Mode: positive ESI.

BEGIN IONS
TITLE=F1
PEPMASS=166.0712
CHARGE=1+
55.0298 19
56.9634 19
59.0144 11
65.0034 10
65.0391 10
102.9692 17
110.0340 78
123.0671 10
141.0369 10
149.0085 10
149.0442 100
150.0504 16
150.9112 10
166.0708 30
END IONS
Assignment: Ion C6H8N5O+, likely [M+H]+ of C6H7N5O; structure open. RT 138 s.
Peaks:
- 110.0340: C4H4N3O+ loss of C2H4N2
- 149.0442: C6H5N4O+ loss of NH3
- 166.0708: precursor
Ranked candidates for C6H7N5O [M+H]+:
- 1-Methylguanine, Cn1c(N)nc2nc[nH]c2c1=O: 0.24
- 7-MeG, Cn1cnc2nc(N)nc(O)c21: 0.07
- 2-amino-7,8-dihydro-3H-pteridin-4-one, Nc1nc2c(c(=O)[nH]1)N=CCN2: 0.07
- Cn1c(O)nc(N)c2ncnc1-2 (in silico): 0.04
- not listed: 0.58

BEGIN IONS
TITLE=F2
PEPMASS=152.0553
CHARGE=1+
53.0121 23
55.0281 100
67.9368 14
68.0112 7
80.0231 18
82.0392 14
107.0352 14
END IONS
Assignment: Ion formula C5H6N5O+; adduct and structure open. Likely class: Imidazopyrimidines. RT 152 s.
Peaks:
- 53.0121: C2HN2+ loss of C3H5N3O
- 55.0281: C2H3N2+ loss of C3H3N3O
- 80.0231: C3H2N3+ loss of C2H4N2O
- 82.0392: C3H4N3+ loss of C2H2N2O
- 107.0352: C4H3N4+ loss of CH3NO

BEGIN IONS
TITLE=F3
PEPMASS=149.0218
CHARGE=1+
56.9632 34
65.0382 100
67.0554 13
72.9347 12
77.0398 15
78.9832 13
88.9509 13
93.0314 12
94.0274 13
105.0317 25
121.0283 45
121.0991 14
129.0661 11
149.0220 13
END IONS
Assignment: Ion formula C8H5O3+; adduct and structure open. RT 54 s.
Peaks:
- 65.0382: C5H5+ loss of C3O3
- 105.0317: C7H5O+ loss of CO2
- 121.0283: C7H5O2+ loss of CO
- 149.0220: precursor

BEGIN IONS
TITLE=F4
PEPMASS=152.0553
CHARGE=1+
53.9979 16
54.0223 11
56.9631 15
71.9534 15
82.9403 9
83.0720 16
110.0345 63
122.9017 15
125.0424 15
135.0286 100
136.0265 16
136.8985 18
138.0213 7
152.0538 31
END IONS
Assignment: Ion formula C5H6N5O+; adduct and structure open. Likely class: Imidazopyrimidines. RT 157 s.
Peaks:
- 53.9979: C2NO+ loss of C3H6N4
- 110.0345: C4H4N3O+ loss of CH2N2
- 135.0286: C5H3N4O+ loss of NH3
- 152.0538: precursor

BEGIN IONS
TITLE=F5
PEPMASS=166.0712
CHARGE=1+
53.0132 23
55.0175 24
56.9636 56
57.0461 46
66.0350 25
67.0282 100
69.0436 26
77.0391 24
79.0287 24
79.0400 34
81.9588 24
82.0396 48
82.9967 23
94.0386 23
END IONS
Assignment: Ion C6H8N5O+, likely [M+H]+ of C6H7N5O; structure open. RT 134 s.
Peaks:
- 53.0132: C2HN2+ loss of C4H7N3O
- 55.0175: C3H3O+ loss of C3H5N5
- 67.0282: C3H3N2+ loss of C3H5N3O
- 69.0436: C3H5N2+ loss of C3H3N3O
- 79.0287: C4H3N2+ loss of C2H5N3O
- 82.0396: C3H4N3+ loss of C3H4N2O
- 94.0386: C4H4N3+ loss of C2H4N2O
Ranked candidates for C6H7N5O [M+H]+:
- O6-MeG, COc1nc(N)nc2nc[nH]c12: 0.24
- 6-amino-7-methyl-8,9-dihydro-7H-purin-8-one, Cn1c(=O)[nH]c2ncnc(N)c21: 0.04
- not listed: 0.72

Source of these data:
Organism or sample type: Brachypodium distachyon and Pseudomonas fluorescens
MS platform: 6520 Quadrupole Time-of-Flight LC/MS
Preparation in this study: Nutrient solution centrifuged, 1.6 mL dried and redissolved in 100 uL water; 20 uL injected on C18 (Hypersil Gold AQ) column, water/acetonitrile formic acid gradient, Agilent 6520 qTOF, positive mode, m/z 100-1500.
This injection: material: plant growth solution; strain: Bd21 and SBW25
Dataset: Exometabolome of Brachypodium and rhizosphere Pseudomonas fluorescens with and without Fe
